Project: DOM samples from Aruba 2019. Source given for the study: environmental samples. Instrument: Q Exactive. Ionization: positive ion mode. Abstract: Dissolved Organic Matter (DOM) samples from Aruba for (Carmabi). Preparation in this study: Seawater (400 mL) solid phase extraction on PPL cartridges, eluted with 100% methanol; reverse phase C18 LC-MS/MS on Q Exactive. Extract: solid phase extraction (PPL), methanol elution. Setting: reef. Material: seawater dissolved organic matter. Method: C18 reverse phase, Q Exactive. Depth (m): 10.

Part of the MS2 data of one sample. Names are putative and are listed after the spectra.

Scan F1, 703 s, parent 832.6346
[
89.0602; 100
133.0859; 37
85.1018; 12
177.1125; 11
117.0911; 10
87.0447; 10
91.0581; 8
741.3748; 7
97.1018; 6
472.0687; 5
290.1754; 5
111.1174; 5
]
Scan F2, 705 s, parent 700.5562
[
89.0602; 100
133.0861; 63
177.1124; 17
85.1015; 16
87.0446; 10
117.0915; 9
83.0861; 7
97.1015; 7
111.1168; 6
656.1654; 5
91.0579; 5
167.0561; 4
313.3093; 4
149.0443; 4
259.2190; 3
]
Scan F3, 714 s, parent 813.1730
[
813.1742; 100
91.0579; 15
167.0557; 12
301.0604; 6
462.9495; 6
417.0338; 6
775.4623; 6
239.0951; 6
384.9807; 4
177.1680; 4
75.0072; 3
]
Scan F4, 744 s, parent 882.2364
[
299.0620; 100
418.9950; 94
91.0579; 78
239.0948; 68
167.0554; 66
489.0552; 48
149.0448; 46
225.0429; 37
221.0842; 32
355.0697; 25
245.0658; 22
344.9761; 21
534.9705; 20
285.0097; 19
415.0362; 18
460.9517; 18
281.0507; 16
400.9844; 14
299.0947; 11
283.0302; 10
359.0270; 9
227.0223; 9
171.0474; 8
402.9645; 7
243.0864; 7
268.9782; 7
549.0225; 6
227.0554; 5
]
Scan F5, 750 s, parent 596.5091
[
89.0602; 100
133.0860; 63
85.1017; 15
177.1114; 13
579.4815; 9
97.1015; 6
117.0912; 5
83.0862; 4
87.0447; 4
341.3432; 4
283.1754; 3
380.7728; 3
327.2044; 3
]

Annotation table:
F1 (832.6346): Likely formula C42H86O14 ([M+NH4]+, ion C42H90NO14+).
Structure candidates for C42H86O14 [M+NH4]+, most likely first: CCCCCCCCCCCCCCCCOCCOCCOCCOCCOCCOCCOCCOCCOCCOCCOCCOCCOCCO, p=30%; not listed, p=70%
Annotated peaks: 290.1754 = C17H24NO3+; 177.1125 = C8H17O4+; 133.0859 = C6H13O3+; 117.0911 = C6H13O2+; 111.1174 = C8H15+; 97.1018 = C7H13+; 89.0602 = C4H9O2+; 87.0447 = C4H7O2+; 85.1018 = C6H13+
F2 (700.5562): Likely formula C36H74O11 ([M+NH4]+, ion C36H78NO11+).
Structure candidates for C36H74O11 [M+NH4]+, most likely first: CCCCCCCCCCCCCCCCOCCOCCOCCOCCOCCOCCOCCOCCOCCOCCO, p=50%; not listed, p=50%
Annotated peaks: 177.1124 = C8H17O4+; 167.0561 = C5H11O6+; 149.0443 = C5H9O5+; 133.0861 = C6H13O3+; 117.0915 = C6H13O2+; 111.1168 = C8H15+; 97.1015 = C7H13+; 89.0602 = C4H9O2+; 87.0446 = C4H7O2+; 85.1015 = C6H13+; 83.0861 = C6H11+
F3 (813.1730): No annotation.
F4 (882.2364): Not annotated.
F5 (596.5091): Likely formula C32H66O8 ([M+NH4]+, ion C32H70NO8+).
Structure candidates for C32H66O8 [M+NH4]+, most likely first: CCCCCCCCCCCCCCCCCCOCCOCCOCCOCCOCCOCCOCCO, p=51%; not listed, p=49%
Annotated peaks: 117.0912 = C6H13O2+; 97.1015 = C7H13+; 87.0447 = C4H7O2+; 85.1017 = C6H13+; 83.0862 = C6H11+
